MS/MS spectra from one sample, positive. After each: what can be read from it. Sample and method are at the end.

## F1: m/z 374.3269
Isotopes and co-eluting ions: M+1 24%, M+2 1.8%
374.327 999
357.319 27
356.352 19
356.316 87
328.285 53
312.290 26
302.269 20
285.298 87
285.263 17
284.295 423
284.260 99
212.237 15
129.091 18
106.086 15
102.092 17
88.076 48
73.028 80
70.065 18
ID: Best ion formula, uncertain: C21H44NO4+. RT = 491 s CE 35.
Assigned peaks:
m/z 70.065 C4H8N+
m/z 73.028 C3H5O2+
m/z 88.076 C4H10NO+
m/z 129.091 C7H13O2+
m/z 284.295 C18H38NO+ (C3H6O3 lost)
m/z 302.269 C17H36NO3+ (C4H8O lost)
m/z 312.290 C19H38NO2+ (C2H6O2 lost)
m/z 328.285 C19H38NO3+ (C2H6O lost)
m/z 356.316 C21H42NO3+ (H2O lost)
m/z 374.327 C21H44NO4+ precursor

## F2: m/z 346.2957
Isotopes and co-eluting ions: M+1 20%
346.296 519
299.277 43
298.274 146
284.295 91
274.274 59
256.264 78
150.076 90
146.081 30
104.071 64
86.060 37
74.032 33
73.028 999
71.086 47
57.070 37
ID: Best ion formula, uncertain: C19H40NO4+. RT = 490 s CE 35.
Assigned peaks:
m/z 71.086 C5H11+
m/z 73.028 C3H5O2+
m/z 104.071 C4H10NO2+
m/z 150.076 C5H12NO4+
m/z 256.264 C16H34NO+ (C3H6O3 lost)
m/z 274.274 C16H36NO2+ (C3H4O2 lost)
m/z 284.295 C18H38NO+ (CH2O3 lost)
m/z 298.274 C18H36NO2+ (CH4O2 lost)
m/z 346.296 C19H40NO4+ precursor

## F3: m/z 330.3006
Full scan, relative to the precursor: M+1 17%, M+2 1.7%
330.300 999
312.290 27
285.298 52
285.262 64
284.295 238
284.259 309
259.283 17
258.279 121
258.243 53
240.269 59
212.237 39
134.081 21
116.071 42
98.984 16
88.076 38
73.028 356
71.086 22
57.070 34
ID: Ion formula C19H40NO3+; adduct and structure open. RT = 489 s CE 35.
Assigned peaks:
m/z 57.070 C4H9+
m/z 71.086 C5H11+
m/z 73.028 C3H5O2+
m/z 88.076 C4H10NO+
m/z 116.071 C5H10NO2+
m/z 134.081 C5H12NO3+
m/z 212.237 C14H30N+
m/z 240.269 C16H34N+ (C3H6O3 lost)
m/z 258.243 C15H32NO2+ (C4H8O lost)
m/z 258.279 C16H36NO+ (C3H4O2 lost)
m/z 284.259 C17H34NO2+ (C2H6O lost)
m/z 284.295 C18H38NO+ (CH2O2 lost)
m/z 312.290 C19H38NO2+ (H2O lost)
m/z 330.300 C19H40NO3+ precursor

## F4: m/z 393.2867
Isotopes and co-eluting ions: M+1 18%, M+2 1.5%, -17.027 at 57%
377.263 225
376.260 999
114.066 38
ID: Best ion formula, uncertain: C21H37N4O3+. RT = 489 s CE 35.
Assigned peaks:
m/z 376.260 C21H34N3O3+ (NH3 lost)

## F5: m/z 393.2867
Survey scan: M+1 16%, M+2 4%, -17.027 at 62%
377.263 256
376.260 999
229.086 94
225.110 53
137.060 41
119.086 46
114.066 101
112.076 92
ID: Best ion formula, uncertain: C21H37N4O3+. RT = 490 s CE 35.
Assigned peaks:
m/z 112.076 C6H10NO+
m/z 114.066 C4H8N3O+
m/z 119.086 C9H11+
m/z 137.060 C8H9O2+
m/z 376.260 C21H34N3O3+ (NH3 lost)

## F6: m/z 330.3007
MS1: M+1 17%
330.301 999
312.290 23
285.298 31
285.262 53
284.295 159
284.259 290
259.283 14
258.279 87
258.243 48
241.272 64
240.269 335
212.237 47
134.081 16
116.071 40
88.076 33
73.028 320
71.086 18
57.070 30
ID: Ion formula C19H40NO3+; adduct and structure open. RT = 490 s CE 35.
Assigned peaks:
m/z 57.070 C4H9+
m/z 71.086 C5H11+
m/z 73.028 C3H5O2+
m/z 88.076 C4H10NO+
m/z 116.071 C5H10NO2+
m/z 134.081 C5H12NO3+
m/z 212.237 C14H30N+
m/z 240.269 C16H34N+ (C3H6O3 lost)
m/z 258.243 C15H32NO2+ (C4H8O lost)
m/z 258.279 C16H36NO+ (C3H4O2 lost)
m/z 284.259 C17H34NO2+ (C2H6O lost)
m/z 284.295 C18H38NO+ (CH2O2 lost)
m/z 312.290 C19H38NO2+ (H2O lost)
m/z 330.301 C19H40NO3+ precursor

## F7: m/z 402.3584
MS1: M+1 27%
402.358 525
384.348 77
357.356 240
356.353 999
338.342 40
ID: C23H48NO4+; most likely C23H47NO4 as [M+H]+. No structure assigned. RT = 489 s CE 35.
Assigned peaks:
m/z 338.342 C22H44NO+ (CH2O2 + H2O lost)
m/z 356.353 C22H46NO2+ (CH2O2 lost)
m/z 384.348 C23H46NO3+ (H2O lost)
m/z 402.358 C23H48NO4+ precursor
Structure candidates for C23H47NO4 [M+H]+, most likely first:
15% CCCCCCCCCCCCCCCCCC(C(=O)O)N(CCO)CCO (in silico)
85% something else

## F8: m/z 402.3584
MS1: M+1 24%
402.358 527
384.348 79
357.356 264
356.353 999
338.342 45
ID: C23H48NO4+; most likely C23H47NO4 as [M+H]+. No structure assigned. RT = 490 s CE 35.
Assigned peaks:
m/z 338.342 C22H44NO+ (CH2O2 + H2O lost)
m/z 356.353 C22H46NO2+ (CH2O2 lost)
m/z 384.348 C23H46NO3+ (H2O lost)
m/z 402.358 C23H48NO4+ precursor
Structure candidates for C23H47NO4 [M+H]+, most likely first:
15% CCCCCCCCCCCCCCCCCC(C(=O)O)N(CCO)CCO (in silico)
85% something else

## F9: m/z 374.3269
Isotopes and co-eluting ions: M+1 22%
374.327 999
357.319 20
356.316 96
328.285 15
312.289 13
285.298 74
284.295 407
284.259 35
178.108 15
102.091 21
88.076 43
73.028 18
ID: Best ion formula, uncertain: C21H44NO4+. RT = 490 s CE 35.
Assigned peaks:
m/z 73.028 C3H5O2+
m/z 88.076 C4H10NO+
m/z 102.091 C5H12NO+
m/z 284.259 C17H34NO2+ (C4H10O2 lost)
m/z 284.295 C18H38NO+ (C3H6O3 lost)
m/z 356.316 C21H42NO3+ (H2O lost)
m/z 374.327 C21H44NO4+ precursor

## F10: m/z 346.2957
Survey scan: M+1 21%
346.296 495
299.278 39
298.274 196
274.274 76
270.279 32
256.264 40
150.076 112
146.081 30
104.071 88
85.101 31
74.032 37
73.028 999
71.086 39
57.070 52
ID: Best ion formula, uncertain: C19H40NO4+. RT = 489 s CE 35.
Assigned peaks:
m/z 57.070 C4H9+
m/z 73.028 C3H5O2+
m/z 104.071 C4H10NO2+
m/z 150.076 C5H12NO4+
m/z 256.264 C16H34NO+ (C3H6O3 lost)
m/z 274.274 C16H36NO2+ (C3H4O2 lost)
m/z 298.274 C18H36NO2+ (CH4O2 lost)
m/z 346.296 C19H40NO4+ precursor

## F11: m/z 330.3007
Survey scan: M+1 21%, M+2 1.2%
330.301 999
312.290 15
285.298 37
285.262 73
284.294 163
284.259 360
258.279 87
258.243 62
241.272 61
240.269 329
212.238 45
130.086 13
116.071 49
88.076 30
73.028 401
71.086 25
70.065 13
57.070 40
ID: Ion formula C19H40NO3+; adduct and structure open. RT = 491 s CE 35.
Assigned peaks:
m/z 57.070 C4H9+
m/z 71.086 C5H11+
m/z 73.028 C3H5O2+
m/z 88.076 C4H10NO+
m/z 116.071 C5H10NO2+
m/z 212.238 C14H30N+
m/z 240.269 C16H34N+ (C3H6O3 lost)
m/z 258.243 C15H32NO2+ (C4H8O lost)
m/z 258.279 C16H36NO+ (C3H4O2 lost)
m/z 284.259 C17H34NO2+ (C2H6O lost)
m/z 284.294 C18H38NO+ (CH2O2 lost)
m/z 330.301 C19H40NO3+ precursor

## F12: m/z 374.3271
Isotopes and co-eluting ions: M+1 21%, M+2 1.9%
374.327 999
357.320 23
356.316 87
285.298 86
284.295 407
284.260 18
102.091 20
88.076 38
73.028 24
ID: Best ion formula, uncertain: C21H44NO4+. RT = 489 s CE 35.
Assigned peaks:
m/z 73.028 C3H5O2+
m/z 88.076 C4H10NO+
m/z 102.091 C5H12NO+
m/z 284.295 C18H38NO+ (C3H6O3 lost)
m/z 356.316 C21H42NO3+ (H2O lost)
m/z 374.327 C21H44NO4+ precursor

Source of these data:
Instrument: Thermo Orbitrap Exploris 480
Preparation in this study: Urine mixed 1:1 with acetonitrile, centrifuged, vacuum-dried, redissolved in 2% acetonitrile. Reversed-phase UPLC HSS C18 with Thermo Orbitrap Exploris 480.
Run type: pooled QC
Sample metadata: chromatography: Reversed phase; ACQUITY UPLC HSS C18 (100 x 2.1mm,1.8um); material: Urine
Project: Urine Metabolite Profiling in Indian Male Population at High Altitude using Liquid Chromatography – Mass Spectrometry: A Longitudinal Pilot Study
